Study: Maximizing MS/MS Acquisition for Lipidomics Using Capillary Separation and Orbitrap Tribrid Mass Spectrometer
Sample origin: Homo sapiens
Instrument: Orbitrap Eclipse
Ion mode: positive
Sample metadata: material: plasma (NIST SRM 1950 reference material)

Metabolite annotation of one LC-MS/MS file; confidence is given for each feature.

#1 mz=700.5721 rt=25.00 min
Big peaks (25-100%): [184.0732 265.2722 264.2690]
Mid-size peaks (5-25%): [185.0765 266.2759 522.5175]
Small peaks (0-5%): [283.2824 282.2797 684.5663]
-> Unknown.

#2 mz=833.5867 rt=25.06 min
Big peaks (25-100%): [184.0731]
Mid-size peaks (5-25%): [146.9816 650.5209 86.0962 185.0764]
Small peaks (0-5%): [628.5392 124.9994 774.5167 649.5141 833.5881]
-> No annotation.

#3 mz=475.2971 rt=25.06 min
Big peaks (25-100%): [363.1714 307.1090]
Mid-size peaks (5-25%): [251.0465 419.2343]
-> Likely formula C28H43O4P ([M+H]+, ion C28H44O4P+). (p = 0.99).
Peak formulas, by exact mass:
m/z 251.0465 C12H12O4P+
m/z 307.1090 C16H20O4P+ (C12H24 lost)
m/z 363.1714 C20H28O4P+ (C8H16 lost)
m/z 419.2343 C24H36O4P+ (C4H8 lost)
Chance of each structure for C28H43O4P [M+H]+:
bis(2,4-ditert-butylphenyl) hydrogen phosphate, CC(C)(C)c1ccc(OP(=O)(O)Oc2ccc(C(C)(C)C)cc2C(C)(C)C)c(C(C)(C)C)c1: 0.36
other: 0.64

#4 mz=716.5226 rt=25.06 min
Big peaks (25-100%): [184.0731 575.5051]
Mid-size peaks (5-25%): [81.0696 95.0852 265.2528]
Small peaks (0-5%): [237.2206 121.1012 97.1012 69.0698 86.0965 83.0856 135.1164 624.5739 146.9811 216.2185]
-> Composition C39H75NO8P+; not identified further. (p = 1.00).
Peak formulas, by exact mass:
m/z 81.0696 C6H9+
m/z 95.0852 C7H11+
m/z 184.0731 C5H15NO4P+
m/z 237.2206 C16H29O+
m/z 265.2528 C18H33O+

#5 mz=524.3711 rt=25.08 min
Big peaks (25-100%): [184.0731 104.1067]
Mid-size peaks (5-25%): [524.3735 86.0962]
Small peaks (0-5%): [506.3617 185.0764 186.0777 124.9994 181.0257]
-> lysophosphatidylcholine; LPC 18:0; C26H54NO7P; [M+H]+. Branching and the place of the chain on the backbone are not determined.
Peak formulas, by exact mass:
m/z 86.0962 C5H12N+
m/z 104.1067 C5H14NO+
m/z 184.0731 C5H15NO4P+
m/z 524.3735 precursor

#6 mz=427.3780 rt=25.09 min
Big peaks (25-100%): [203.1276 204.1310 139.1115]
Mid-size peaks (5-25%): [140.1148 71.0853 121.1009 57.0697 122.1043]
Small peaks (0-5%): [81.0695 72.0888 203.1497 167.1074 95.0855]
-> Likely formula C26H50O4 ([M+H]+, ion C26H51O4+). Class: Fatty Acyls. (p = 0.99).
Peak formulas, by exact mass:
m/z 57.0697 C4H9+
m/z 71.0853 C5H11+
m/z 121.1009 C9H13+
m/z 139.1115 C9H15O+
m/z 203.1276 C10H19O4+
Chance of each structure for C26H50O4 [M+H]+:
bis (2ethylhexyl) sebacate, CCCCC(CC)COC(=O)CCCCCCCCC(=O)OCC(CC)CCCC: 0.30
Dioctyl sebacate, CCCCCCCCOC(=O)CCCCCCCCC(=O)OCCCCCCCC: 0.18
bis(6-methylheptyl) decanedioate, CC(C)CCCCCOC(=O)CCCCCCCCC(=O)OCCCCCC(C)C: 0.05
bis(2-ethylhexyl) 2-ethyloctanedioate, CCCCC(CC)COC(=O)CCCCCC(CC)C(=O)OCC(CC)CCCC: 0.04
other: 0.43

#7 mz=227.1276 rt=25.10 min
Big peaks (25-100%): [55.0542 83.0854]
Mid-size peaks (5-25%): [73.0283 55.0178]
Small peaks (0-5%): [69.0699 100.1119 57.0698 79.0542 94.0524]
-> Composition C12H19O4+; not identified further. (p = 1.00).
Peak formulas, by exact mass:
m/z 55.0178 C3H3O+ (C9H16O3 lost)
m/z 55.0542 C4H7+ (C8H12O4 lost)
m/z 69.0699 C5H9+ (C7H10O4 lost)
m/z 73.0283 C3H5O2+ (C9H14O2 lost)
m/z 83.0854 C6H11+ (C6H8O4 lost)

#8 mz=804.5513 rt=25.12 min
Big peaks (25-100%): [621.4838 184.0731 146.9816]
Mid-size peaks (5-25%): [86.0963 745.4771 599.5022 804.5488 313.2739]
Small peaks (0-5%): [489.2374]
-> Likely formula C44H80NO8P ([M+Na]+, ion C44H80NNaO8P+). Class: Glycerophospholipids. (p = 0.93).
Peak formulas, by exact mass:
m/z 86.0963 C5H12N+
m/z 146.9816 C2H5NaO4P+
m/z 313.2739 C19H37O3+
m/z 489.2374 C25H39NaO6P+
m/z 599.5022 C39H67O4+
m/z 745.4771 C41H71NaO8P+ (C3H9N lost)
m/z 804.5488 precursor

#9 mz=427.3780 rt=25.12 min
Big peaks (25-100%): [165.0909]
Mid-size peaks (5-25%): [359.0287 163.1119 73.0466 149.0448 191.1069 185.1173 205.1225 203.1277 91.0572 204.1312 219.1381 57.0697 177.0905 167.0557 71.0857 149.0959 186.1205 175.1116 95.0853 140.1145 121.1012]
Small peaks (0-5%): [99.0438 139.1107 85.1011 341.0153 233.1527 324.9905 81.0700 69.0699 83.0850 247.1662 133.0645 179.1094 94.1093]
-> Likely formula C26H50O4 ([M+H]+, ion C26H51O4+). Class: Fatty Acyls. (p = 0.97).
Peak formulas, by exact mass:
m/z 57.0697 C4H9+
m/z 71.0857 C5H11+
m/z 85.1011 C6H13+
m/z 95.0853 C7H11+
m/z 99.0438 C5H7O2+
m/z 121.1012 C9H13+
m/z 139.1107 C9H15O+
m/z 149.0959 C10H13O+
m/z 163.1119 C11H15O+
m/z 165.0909 C10H13O2+
m/z 175.1116 C12H15O+
m/z 185.1173 C10H17O3+
m/z 203.1277 C10H19O4+
Chance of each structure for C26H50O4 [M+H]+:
Dioctyl sebacate, CCCCCCCCOC(=O)CCCCCCCCC(=O)OCCCCCCCC: 0.25
bis (2ethylhexyl) sebacate, CCCCC(CC)COC(=O)CCCCCCCCC(=O)OCC(CC)CCCC: 0.22
bis(6-methylheptyl) decanedioate, CC(C)CCCCCOC(=O)CCCCCCCCC(=O)OCCCCCC(C)C: 0.04
other: 0.49

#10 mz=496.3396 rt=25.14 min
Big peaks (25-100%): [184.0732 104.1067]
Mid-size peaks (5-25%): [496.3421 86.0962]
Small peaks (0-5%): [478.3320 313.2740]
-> Level 3: LPC 16:0 | C24H50NO7P | [M+H]+.
Peak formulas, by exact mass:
m/z 86.0962 C5H12N+
m/z 104.1067 C5H14NO+
m/z 184.0732 C5H15NO4P+
m/z 496.3421 precursor

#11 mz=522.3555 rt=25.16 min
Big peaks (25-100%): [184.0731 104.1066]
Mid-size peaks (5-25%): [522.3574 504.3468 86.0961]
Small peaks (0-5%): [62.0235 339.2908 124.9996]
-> lysophosphatidylcholine; LPC 18:1; C26H52NO7P; [M+H]+. The chain is known only by its carbons and double bonds.
Peak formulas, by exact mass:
m/z 86.0961 C5H12N+
m/z 104.1066 C5H14NO+
m/z 184.0731 C5H15NO4P+
m/z 522.3574 precursor

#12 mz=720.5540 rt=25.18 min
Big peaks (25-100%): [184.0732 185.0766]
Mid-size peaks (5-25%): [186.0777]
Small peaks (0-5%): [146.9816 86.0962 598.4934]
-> Lipid PC 31:0 (C39H78NO8P, [M+H]+); chains and positions are not fixed. (p = 0.94).
Peak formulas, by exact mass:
m/z 184.0732 C5H15NO4P+

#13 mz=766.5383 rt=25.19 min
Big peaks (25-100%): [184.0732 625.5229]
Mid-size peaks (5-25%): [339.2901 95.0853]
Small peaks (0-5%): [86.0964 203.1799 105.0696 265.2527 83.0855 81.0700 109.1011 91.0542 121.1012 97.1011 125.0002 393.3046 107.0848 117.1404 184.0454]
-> Composition C43H77NO8P+; not identified further. (p = 1.00).
Peak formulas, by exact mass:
m/z 86.0964 C5H12N+
m/z 95.0853 C7H11+
m/z 184.0732 C5H15NO4P+
m/z 339.2901 C24H37N+•

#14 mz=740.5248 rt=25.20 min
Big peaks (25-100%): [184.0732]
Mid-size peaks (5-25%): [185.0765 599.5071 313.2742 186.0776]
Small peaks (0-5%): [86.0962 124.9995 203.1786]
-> Composition C41H75NO8P+; not identified further. Class: Glycerophospholipids. (p = 1.00).
Peak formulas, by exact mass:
m/z 184.0732 C5H15NO4P+

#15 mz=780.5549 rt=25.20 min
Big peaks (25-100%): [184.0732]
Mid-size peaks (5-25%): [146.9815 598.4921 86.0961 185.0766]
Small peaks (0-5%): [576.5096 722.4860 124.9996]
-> Likely formula C44H78NO8P ([M+H]+, ion C44H79NO8P+). Class: Glycerophospholipids. (p = 0.96).
Peak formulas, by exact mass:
m/z 86.0961 C5H12N+
m/z 184.0732 C5H15NO4P+
m/z 598.4921 C39H66O4+•

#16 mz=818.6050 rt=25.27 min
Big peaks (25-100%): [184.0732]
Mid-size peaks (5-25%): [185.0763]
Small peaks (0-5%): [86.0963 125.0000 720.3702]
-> Lipid: PC O-40:7 (C48H84NO7P, [M+H]+).
Peak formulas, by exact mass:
m/z 86.0963 C5H12N+
m/z 184.0732 C5H15NO4P+

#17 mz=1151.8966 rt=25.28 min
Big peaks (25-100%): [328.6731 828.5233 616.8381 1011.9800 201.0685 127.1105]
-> Unknown.

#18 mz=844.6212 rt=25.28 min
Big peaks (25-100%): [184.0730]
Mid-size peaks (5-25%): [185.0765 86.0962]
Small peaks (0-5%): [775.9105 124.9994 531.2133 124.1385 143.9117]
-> ether phosphatidylcholine; PC O-42:8; C50H86NO7P; [M+H]+.
Peak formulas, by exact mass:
m/z 86.0962 C5H12N+
m/z 184.0730 C5H15NO4P+
